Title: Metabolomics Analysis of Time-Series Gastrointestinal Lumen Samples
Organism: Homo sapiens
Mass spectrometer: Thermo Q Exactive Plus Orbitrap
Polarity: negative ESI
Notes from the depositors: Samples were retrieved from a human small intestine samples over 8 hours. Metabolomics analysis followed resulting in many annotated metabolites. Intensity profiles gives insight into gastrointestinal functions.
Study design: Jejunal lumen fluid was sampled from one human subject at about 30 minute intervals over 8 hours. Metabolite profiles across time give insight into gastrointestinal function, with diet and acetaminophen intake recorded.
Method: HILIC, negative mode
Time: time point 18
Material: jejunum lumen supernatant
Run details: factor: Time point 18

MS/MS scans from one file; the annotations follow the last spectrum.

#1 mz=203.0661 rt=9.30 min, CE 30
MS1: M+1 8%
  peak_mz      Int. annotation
 185.0555       999 C7H9N2O4- (loss of H2O)
 141.0654       917 C6H9N2O2- (loss of CH2O3)
  74.0232       533 C2H4NO2-
  88.0388       283 C3H6NO2-
 159.0768        95 C6H11N2O3- (loss of CO2)
 203.0654        87 precursor
 115.0859        87 C5H11N2O- (loss of C2O4)
  82.0280        77 C4H4NO-
 113.0345        74 C4H5N2O2- (loss of C3H6O3)
 128.0337        60 C5H6NO3- (loss of C2H5NO2)
  85.0386        58
#2 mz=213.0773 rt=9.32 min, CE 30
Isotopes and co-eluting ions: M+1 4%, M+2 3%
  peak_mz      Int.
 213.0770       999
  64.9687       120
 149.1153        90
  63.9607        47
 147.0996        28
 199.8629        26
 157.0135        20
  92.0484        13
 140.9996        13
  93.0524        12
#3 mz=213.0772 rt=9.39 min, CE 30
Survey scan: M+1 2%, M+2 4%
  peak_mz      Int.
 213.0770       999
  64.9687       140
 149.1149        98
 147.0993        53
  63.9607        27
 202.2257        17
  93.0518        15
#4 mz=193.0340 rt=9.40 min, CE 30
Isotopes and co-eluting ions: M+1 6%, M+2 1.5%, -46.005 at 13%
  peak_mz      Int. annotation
  72.9915       999  C2HO3-
 113.0228       991 C5H5O3- (loss of CH4O4)
  59.0123       852 C2H3O2-
  85.0279       530 C4H5O2-
  71.0123       448 C3H3O2-
  73.0279       310 C3H5O2-
 135.0477       253
 101.0230       236 C4H5O3- (loss of C2H4O4)
 103.0021       194 C3H3O4- (loss of C3H6O3)
  89.0230       145 C3H5O3-
 193.0340       129 precursor
 131.0341       114 C5H7O4- (loss of CH2O3)
  95.0127       105 C5H3O2- (loss of CH6O5)
 133.0130        97 C4H5O5- (loss of C2H4O2)
  57.0331        41  C3H5O-
  91.0579        34
  90.9319        26
  94.9459        24
#5 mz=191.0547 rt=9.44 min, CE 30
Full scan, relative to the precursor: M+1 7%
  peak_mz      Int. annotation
 191.0547       999 precursor
  85.0278       115 C4H5O2-
 111.0070        97 C5H3O3- (loss of C2H8O3)
 102.9471        83
  87.0071        50 C3H3O3-
 127.0386        13 C6H7O3- (loss of CH2O2 + H2O)
  93.0328        12 C6H5O- (loss of CH6O5)
  59.0124         9 C2H3O2-
 129.9569         8
#6 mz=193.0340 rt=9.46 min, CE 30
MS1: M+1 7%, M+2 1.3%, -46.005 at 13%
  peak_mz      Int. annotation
 113.0227       999 C5H5O3- (loss of CH4O4)
  59.0123       926 C2H3O2-
  72.9915       898  C2HO3-
  85.0279       615 C4H5O2-
  71.0122       525 C3H3O2-
  73.0280       322 C3H5O2-
 135.0476       297
 101.0229       272 C4H5O3- (loss of C2H4O4)
 103.0021       214 C3H3O4- (loss of C3H6O3)
 193.0349       194 precursor
  89.0228       193 C3H5O3-
  95.0125       125 C5H3O2- (loss of CH6O5)
 131.0337       123 C5H7O4- (loss of CH2O3)
 133.0129        53 C4H5O5- (loss of C2H4O2)
 157.0126        40 C6H5O5- (loss of 2 H2O)
  83.0124        38
  90.9318        35
  57.0330        31
#7 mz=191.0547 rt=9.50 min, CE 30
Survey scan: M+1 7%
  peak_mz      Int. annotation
 191.0547       999 precursor
  85.0278       118 C4H5O2-
 111.0072        91 C5H3O3- (loss of C2H8O3)
 102.9471        77
  87.0071        43 C3H3O3-
 161.0553        29
  93.0332        27 C6H5O- (loss of CH6O5)
 131.0449        16
 127.0383        16 C6H7O3- (loss of CH2O2 + H2O)
  59.0122        12 C2H3O2-
  57.0329         8  C3H5O-
 111.0437         8 C6H7O2- (loss of CH4O4)
  76.0922         7
#8 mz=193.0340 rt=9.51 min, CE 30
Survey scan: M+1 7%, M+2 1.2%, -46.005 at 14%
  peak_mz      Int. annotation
 113.0228       999 C5H5O3- (loss of CH4O4)
  72.9915       919  C2HO3-
  59.0122       915 C2H3O2-
  85.0279       591 C4H5O2-
  71.0123       561 C3H3O2-
 135.0473       365
 101.0227       288 C4H5O3- (loss of C2H4O4)
  73.0278       266 C3H5O2-
 193.0337       205 precursor
  89.0226       193 C3H5O3-
 103.0020       182 C3H3O4- (loss of C3H6O3)
 131.0334       150 C5H7O4- (loss of CH2O3)
  95.0122       131 C5H3O2- (loss of CH6O5)
 133.0129        63 C4H5O5- (loss of C2H4O2)
 157.0124        63 C6H5O5- (loss of 2 H2O)
  90.9318        49
  91.0574        40
  83.0122        31
#9 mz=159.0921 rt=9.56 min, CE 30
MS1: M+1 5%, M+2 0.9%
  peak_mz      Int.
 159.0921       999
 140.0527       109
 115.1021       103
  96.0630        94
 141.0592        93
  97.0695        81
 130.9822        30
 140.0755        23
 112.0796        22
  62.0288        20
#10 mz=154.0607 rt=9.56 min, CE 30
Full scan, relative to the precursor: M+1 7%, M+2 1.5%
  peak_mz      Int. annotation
 154.0607       999 precursor
 137.0341       367 C6H5N2O2- (loss of NH3)
  93.0442       317 C5H5N2- (loss of CH3NO2)
 110.0706       110 C5H8N3- (loss of CO2)
 136.0502        42 C6H6N3O- (loss of H2O)
  72.0073        35 C2H2NO2- (loss of C4H6N2)
  95.1320        24
 109.0388        22 C5H5N2O- (loss of CH3NO)
  95.9060        22
  95.9954        18
  72.0119        18
#11 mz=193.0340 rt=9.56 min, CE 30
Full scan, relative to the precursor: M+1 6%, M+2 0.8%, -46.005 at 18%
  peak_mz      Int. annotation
 113.0229       999 C5H5O3- (loss of CH4O4)
  72.9915       931  C2HO3-
  59.0123       879 C2H3O2-
  85.0279       585 C4H5O2-
  71.0122       540 C3H3O2-
 135.0474       313
 101.0226       313 C4H5O3- (loss of C2H4O4)
  73.0277       281 C3H5O2-
 103.0022       237 C3H3O4- (loss of C3H6O3)
  89.0230       185 C3H5O3-
 193.0346       166 precursor
  90.9324       150
 131.0332        98 C5H7O4- (loss of CH2O3)
  95.0124        95 C5H3O2- (loss of CH6O5)
 133.0132        48 C4H5O5- (loss of C2H4O2)
  69.9172        41
#12 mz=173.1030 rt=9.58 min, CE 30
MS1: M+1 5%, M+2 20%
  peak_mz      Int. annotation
 131.0810       999 C5H11N2O2- (loss of CH2N2)
 173.1029        86 precursor
 156.0762        44 C6H10N3O2- (loss of NH3)
#13 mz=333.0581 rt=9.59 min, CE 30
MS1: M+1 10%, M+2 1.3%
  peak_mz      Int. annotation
 152.9942       999 C3H6O5P-
 333.0581       724 precursor
 241.0107       516 C6H10O8P- (loss of C3H8O3)
 171.0048       427 C3H8O6P-
  78.9575       273    O3P-
 315.0476       221
 213.0157       194 C5H10O7P-
 138.9782        40 C2H4O5P-
  96.9679        24
#14 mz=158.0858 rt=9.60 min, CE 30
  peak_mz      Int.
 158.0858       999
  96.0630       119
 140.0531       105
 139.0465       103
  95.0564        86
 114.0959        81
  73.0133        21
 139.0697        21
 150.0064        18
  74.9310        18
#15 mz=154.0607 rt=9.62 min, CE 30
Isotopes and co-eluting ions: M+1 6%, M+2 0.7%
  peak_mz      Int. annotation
 154.0606       999 precursor
 137.0341       348 C6H5N2O2- (loss of NH3)
  93.0442       330 C5H5N2- (loss of CH3NO2)
 110.0708       130 C5H8N3- (loss of CO2)
 136.0500        63 C6H6N3O- (loss of H2O)
  72.0075        60 C2H2NO2- (loss of C4H6N2)
  81.0443        50 C4H5N2- (loss of C2H3NO2)
 108.0551        48 C5H6N3- (loss of CH2O2)
 109.0389        32 C5H5N2O- (loss of CH3NO)
  80.0365        27
  67.0285        25 C3H3N2- (loss of C3H5NO2)
 118.0395        12 C6H4N3- (loss of 2 H2O)
#16 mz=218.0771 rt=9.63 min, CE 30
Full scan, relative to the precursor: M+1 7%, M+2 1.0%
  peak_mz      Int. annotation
  96.0075       999 C4H2NO2-
 114.0179       659 C4H4NO3-
 218.0768       639 precursor
  73.0391       472 C2H5N2O-
 200.0668       376 C7H10N3O4- (loss of H2O)
 103.0500       336 C3H7N2O2-
 170.0556       279 C6H8N3O3- (loss of CH4O2)
 144.0767       215 C5H10N3O2- (loss of C2H2O3)
  70.0282       203 C3H4NO-
 188.0671       196
 131.0451       151 C4H7N2O3- (loss of C3H5NO2)
  73.8983        39
#17 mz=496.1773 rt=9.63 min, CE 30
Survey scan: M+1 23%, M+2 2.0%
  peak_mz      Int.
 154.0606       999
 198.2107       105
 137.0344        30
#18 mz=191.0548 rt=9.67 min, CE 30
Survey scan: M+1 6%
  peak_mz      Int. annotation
 191.0547       999 precursor
  85.0279        85 C4H5O2-
 102.9474        36
 127.0379        29 C6H7O3- (loss of CH2O2 + H2O)
  87.0072        23 C3H3O3-
 173.0441        23 C7H9O5- (loss of H2O)
  93.0330        20 C6H5O- (loss of CH6O5)
 111.0075        10
 111.0438         9 C6H7O2- (loss of CH4O4)
 146.9367         8
 109.0277         8 C6H5O2- (loss of CH6O4)
  71.0121         7 C3H3O2-
 161.0550         7
  59.0122         5 C2H3O2- acetate or sugar cross-ring ion
#19 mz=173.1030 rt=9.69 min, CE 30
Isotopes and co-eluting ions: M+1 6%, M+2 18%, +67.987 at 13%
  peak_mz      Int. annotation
 131.0810       999 C5H11N2O2- (loss of CH2N2)
 154.9458        95
 173.1027        83 precursor
 156.0767        34
#20 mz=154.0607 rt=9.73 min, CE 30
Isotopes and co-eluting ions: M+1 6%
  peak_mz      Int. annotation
 154.0607       999 precursor
 137.0341       345 C6H5N2O2- (loss of NH3)
  93.0443       342 C5H5N2- (loss of CH3NO2)
 110.0708       119 C5H8N3- (loss of CO2)
 136.0501        66 C6H6N3O- (loss of H2O)
  72.0075        56 C2H2NO2- (loss of C4H6N2)
 108.0550        55 C5H6N3- (loss of CH2O2)
  81.0442        51 C4H5N2- (loss of C2H3NO2)
 109.0393        35 C5H5N2O- (loss of CH3NO)
  80.0363        32
  67.0286        22 C3H3N2- (loss of C3H5NO2)
 118.0396        10 C6H4N3- (loss of 2 H2O)

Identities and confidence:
1 (203.0661): C7H11N2O5-; most likely C7H12N2O5 as [M-H]-. No structure assigned. Class: Carboxylic acids and derivatives.
Structure candidates for C7H12N2O5 [M-H]-, most likely first: aspartylalanine, CC(NC(=O)C(N)CC(=O)O)C(=O)O (0.06); NC(CCC(=O)O)C(=O)NCC(=O)O (0.05); glycyl-glutamate, NCC(=O)NC(CCC(=O)O)C(=O)O (0.04); something else (0.85)
2 (213.0773): Unassigned.
3 (213.0772): Unassigned.
4 (193.0340): Composition C6H9O7-; not identified further. Class: Organooxygen compounds.
5 (191.0547): Composition C7H11O6-; not identified further. Class: Organooxygen compounds. Possibly formed in the source.
6 (193.0340): Composition C6H9O7-; not identified further. Class: Organooxygen compounds.
7 (191.0547): Composition C7H11O6-; not identified further. Class: Organooxygen compounds. Possibly formed in the source.
8 (193.0340): Composition C6H9O7-; not identified further. Class: Organooxygen compounds.
9 (159.0921): Not annotated.
10 (154.0607): [M-H]- of histidine (C6H9N3O2); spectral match. NC(Cc1cnc[nH]1)C(=O)O. Belongs to Organic acids and derivatives / Carboxylic acids and derivatives.
11 (193.0340): Composition C6H9O7-; not identified further. Class: Organooxygen compounds.
12 (173.1030): Composition C6H13N4O2-; not identified further. Class: Carboxylic acids and derivatives.
13 (333.0581): C9H18O11P-; most likely C9H19O11P as [M-H]-. No structure assigned.
Structure candidates for C9H19O11P [M-H]-, most likely first: Glycerylphosphoinositol, O=P(O)(OCC(O)CO)OC1C(O)C(O)C(O)C(O)C1O (0.49); O=P(O)(OCC(O)CO)OC1OC(CO)C(O)C(O)C1O (0.07); O=P(O)(OC(CO)CO)OC1C(O)C(O)C(O)C(O)C1O (in silico) (0.03); something else (0.41)
14 (158.0858): Not annotated.
15 (154.0607): [M-H]-, C6H9N3O2, NC(Cc1cnc[nH]1)C(=O)O, histidine [level 2]. Belongs to Organic acids and derivatives / Carboxylic acids and derivatives. May be an in-source fragment of 17.
16 (218.0771): Composition C7H12N3O5-; not identified further. Class: Carboxylic acids and derivatives.
17 (496.1773): No confident match or formula.
18 (191.0548): Putatively Quinic acid (C7H12O6, [M-H]-): O=C(O)C1(O)CC(O)C(O)C(O)C1. Class: Organooxygen compounds.
19 (173.1030): C6H14N4O2, seen as [M-H]-; assigned to Arginine, NC(N)=NCCCC(N)C(=O)O. Class: Carboxylic acids and derivatives.
Structure candidates for C6H14N4O2 [M-H]-, most likely first: Arginine, NC(N)=NCCCC(N)C(=O)O (0.92); something else (0.08)
20 (154.0607): histidine, C6H9N3O2, [M-H]-, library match (level 2). SMILES NC(Cc1cnc[nH]1)C(=O)O. (Carboxylic acids and derivatives)
